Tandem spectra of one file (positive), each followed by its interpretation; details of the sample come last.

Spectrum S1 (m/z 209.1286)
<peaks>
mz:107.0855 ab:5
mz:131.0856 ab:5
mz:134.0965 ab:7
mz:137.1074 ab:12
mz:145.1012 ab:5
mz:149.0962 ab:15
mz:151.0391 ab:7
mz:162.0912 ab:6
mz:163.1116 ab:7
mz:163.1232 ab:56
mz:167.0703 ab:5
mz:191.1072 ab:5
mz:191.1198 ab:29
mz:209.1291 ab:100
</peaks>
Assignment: Composition C11H17N2O2+; not identified further. Eluted at 3.2 min.
Annotated peaks: m/z 209.1291 C11H17N2O2+ precursor; m/z 163.1232 C10H15N2+ (CH2O2 lost); m/z 162.0912 C10H12NO+ (CH5NO lost); m/z 149.0962 C10H13O+ (CH4N2O lost); m/z 137.1074 C8H13N2+ (C3H4O2 lost); m/z 134.0965 C9H12N+ (C2H5NO2 lost); m/z 131.0856 C10H11+ (CH6N2O2 lost); m/z 107.0855 C8H11+

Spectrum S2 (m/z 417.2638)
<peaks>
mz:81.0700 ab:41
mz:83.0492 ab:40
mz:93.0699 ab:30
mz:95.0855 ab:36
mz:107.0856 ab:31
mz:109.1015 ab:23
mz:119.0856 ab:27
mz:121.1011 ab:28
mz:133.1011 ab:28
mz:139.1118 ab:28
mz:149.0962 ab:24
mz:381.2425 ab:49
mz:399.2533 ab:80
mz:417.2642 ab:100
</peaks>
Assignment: Tentative composition C25H37O5+. Eluted at 3.2 min.
Annotated peaks: m/z 417.2642 C25H37O5+ precursor; m/z 399.2533 C25H35O4+ (H2O lost); m/z 381.2425 C25H33O3+ (2 H2O lost); m/z 149.0962 C10H13O+; m/z 139.1118 C9H15O+; m/z 133.1011 C10H13+; m/z 119.0856 C9H11+; m/z 109.1015 C8H13+; m/z 107.0856 C8H11+; m/z 95.0855 C7H11+; m/z 93.0699 C7H9+; m/z 83.0492 C5H7O+; m/z 81.0700 C6H9+

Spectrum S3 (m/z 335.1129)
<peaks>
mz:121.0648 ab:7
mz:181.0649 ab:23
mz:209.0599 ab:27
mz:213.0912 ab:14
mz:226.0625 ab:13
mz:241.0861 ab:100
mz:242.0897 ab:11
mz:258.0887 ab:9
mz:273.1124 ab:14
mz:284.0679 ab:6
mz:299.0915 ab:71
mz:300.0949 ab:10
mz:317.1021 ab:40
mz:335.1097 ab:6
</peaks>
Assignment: Likely formula C17H18O7 ([M+H]+, ion C17H19O7+). Eluted at 3.2 min.
Annotated peaks: m/z 335.1097 C17H19O7+ precursor; m/z 317.1021 C17H17O6+ (H2O lost); m/z 299.0915 C17H15O5+ (2 H2O lost); m/z 273.1124 C16H17O4+ (CH2O3 lost); m/z 241.0861 C15H13O3+ (C2H6O4 lost); m/z 226.0625 C14H10O3+•; m/z 213.0912 C14H13O2+; m/z 209.0599 C14H9O2+; m/z 181.0649 C13H9O+; m/z 121.0648 C8H9O+

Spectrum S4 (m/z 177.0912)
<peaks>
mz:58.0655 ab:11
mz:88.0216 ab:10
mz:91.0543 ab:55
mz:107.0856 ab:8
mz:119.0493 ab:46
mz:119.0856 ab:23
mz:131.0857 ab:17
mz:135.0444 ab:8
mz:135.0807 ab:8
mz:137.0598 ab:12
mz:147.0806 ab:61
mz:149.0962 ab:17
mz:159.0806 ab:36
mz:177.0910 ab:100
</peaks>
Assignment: Composition C11H13O2+; not identified further. Eluted at 3.2 min.
Annotated peaks: m/z 177.0910 C11H13O2+ precursor; m/z 159.0806 C11H11O+ (H2O lost); m/z 149.0962 C10H13O+ (CO lost); m/z 147.0806 C10H11O+ (CH2O lost); m/z 137.0598 C8H9O2+ (C3H4 lost); m/z 135.0807 C9H11O+ (C2H2O lost); m/z 135.0444 C8H7O2+ (C3H6 lost); m/z 131.0857 C10H11+ (CH2O2 lost); m/z 119.0856 C9H11+ (C2H2O2 lost); m/z 119.0493 C8H7O+ (C3H6O lost); m/z 107.0856 C8H11+ (C3H2O2 lost); m/z 91.0543 C7H7+ (C4H6O2 lost)

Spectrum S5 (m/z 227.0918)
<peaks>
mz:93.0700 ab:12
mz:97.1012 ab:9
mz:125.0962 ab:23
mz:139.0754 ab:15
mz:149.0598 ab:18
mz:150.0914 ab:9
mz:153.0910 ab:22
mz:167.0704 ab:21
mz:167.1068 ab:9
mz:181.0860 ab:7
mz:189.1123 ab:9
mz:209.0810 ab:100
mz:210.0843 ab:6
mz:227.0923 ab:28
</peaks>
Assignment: Likely formula C11H14O5 ([M+H]+, ion C11H15O5+). Likely class: Pyrans. Eluted at 3.2 min.
Annotated peaks: m/z 227.0923 C11H15O5+ precursor; m/z 209.0810 C11H13O4+ (H2O lost); m/z 181.0860 C10H13O3+ (CH2O2 lost); m/z 167.0704 C9H11O3+ (C2H4O2 lost); m/z 153.0910 C9H13O2+ (C2H2O3 lost); m/z 149.0598 C9H9O2+ (C2H6O3 lost); m/z 139.0754 C8H11O2+ (C3H4O3 lost); m/z 125.0962 C8H13O+; m/z 97.1012 C7H13+; m/z 93.0700 C7H9+

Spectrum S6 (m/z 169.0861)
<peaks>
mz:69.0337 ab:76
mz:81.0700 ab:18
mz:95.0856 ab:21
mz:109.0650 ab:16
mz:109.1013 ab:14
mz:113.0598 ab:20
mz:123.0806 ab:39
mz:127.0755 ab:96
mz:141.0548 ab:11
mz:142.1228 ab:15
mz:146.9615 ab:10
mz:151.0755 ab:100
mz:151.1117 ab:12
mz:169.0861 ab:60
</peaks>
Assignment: Likely formula C9H12O3 ([M+H]+, ion C9H13O3+). Eluted at 3.3 min.
Annotated peaks: m/z 169.0861 C9H13O3+ precursor; m/z 151.0755 C9H11O2+ (H2O lost); m/z 141.0548 C7H9O3+ (C2H4 lost); m/z 127.0755 C7H11O2+ (C2H2O lost); m/z 123.0806 C8H11O+ (CH2O2 lost); m/z 113.0598 C6H9O2+ (C3H4O lost); m/z 109.0650 C7H9O+ (C2H4O2 lost); m/z 95.0856 C7H11+ (C2H2O3 lost); m/z 81.0700 C6H9+ (C3H4O3 lost); m/z 69.0337 C4H5O+

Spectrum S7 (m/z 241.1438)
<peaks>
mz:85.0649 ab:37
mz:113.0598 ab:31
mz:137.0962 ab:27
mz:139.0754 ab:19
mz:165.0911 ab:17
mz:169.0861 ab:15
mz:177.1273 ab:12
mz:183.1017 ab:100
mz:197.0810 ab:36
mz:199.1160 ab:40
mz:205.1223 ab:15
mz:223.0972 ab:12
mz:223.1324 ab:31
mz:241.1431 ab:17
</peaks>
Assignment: Likely formula C13H20O4 ([M+H]+, ion C13H21O4+). Eluted at 3.3 min.
Annotated peaks: m/z 241.1431 C13H21O4+ precursor; m/z 223.1324 C13H19O3+ (H2O lost); m/z 205.1223 C13H17O2+ (2 H2O lost); m/z 197.0810 C10H13O4+ (C3H8 lost); m/z 183.1017 C10H15O3+ (C3H6O lost); m/z 177.1273 C12H17O+ (CH2O2 + H2O lost); m/z 169.0861 C9H13O3+ (C4H8O lost); m/z 165.0911 C10H13O2+ (C3H8O2 lost); m/z 139.0754 C8H11O2+; m/z 137.0962 C9H13O+; m/z 113.0598 C6H9O2+; m/z 85.0649 C5H9O+

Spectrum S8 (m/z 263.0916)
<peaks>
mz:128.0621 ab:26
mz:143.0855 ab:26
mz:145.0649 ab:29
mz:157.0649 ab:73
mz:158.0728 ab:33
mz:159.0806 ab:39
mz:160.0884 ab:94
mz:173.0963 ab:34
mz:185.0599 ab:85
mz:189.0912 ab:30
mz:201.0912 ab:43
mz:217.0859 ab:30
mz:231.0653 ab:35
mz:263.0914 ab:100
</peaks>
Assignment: Composition C14H15O5+; not identified further. Eluted at 3.3 min.
Ranked candidates for C14H14O5 [M+H]+: COc1cc(C)c2c(c1)C1OC(=O)CC1(C)OC2=O, p=0.06; COC(=O)C12CC(=O)OC1c1cc(OC)ccc1C2, p=0.05; CC=C1C(=O)OC23C=CC4C(OC)=COC(OC12)C43 (in silico), p=0.05; COC(=O)C1=CC2C=C(C)C1C1(CCC(=O)O1)C2=O, p=0.03; something else, p=0.81
Annotated peaks: m/z 263.0914 C14H15O5+ precursor; m/z 231.0653 C13H11O4+ (CH4O lost); m/z 217.0859 C13H13O3+ (CH2O2 lost); m/z 201.0912 C13H13O2+ (CH2O3 lost); m/z 189.0912 C12H13O2+ (C2H2O3 lost); m/z 185.0599 C12H9O2+ (C2H6O3 lost); m/z 173.0963 C12H13O+ (C2H2O4 lost); m/z 160.0884 C11H12O+•; m/z 159.0806 C11H11O+; m/z 158.0728 C11H10O+•; m/z 157.0649 C11H9O+; m/z 145.0649 C10H9O+; m/z 143.0855 C11H11+; m/z 128.0621 C10H8+•

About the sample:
Source: Alternaria
MS platform: Q Exactive
Run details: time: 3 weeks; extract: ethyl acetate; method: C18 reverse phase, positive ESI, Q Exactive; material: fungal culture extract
Project: Chemical and Genetic Fungal Diversity
